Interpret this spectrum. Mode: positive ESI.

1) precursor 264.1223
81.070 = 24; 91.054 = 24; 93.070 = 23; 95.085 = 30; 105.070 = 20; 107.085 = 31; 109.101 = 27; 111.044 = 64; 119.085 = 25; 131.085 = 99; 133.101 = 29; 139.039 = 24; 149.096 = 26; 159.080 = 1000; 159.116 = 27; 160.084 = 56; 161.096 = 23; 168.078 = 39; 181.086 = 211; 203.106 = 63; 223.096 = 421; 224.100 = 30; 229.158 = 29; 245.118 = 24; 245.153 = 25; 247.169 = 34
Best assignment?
Composition C14H18NO4+; not identified further. (p = 0.98). Retention time: 241 s.

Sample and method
Sample origin: Alternaria
Instrument: Q Exactive
Method: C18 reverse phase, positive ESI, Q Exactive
Time: 3 weeks
Extract: ethyl acetate
Material: fungal culture extract
Project: Chemical and Genetic Fungal Diversity
Tags: LCMS, ALTERNARIA
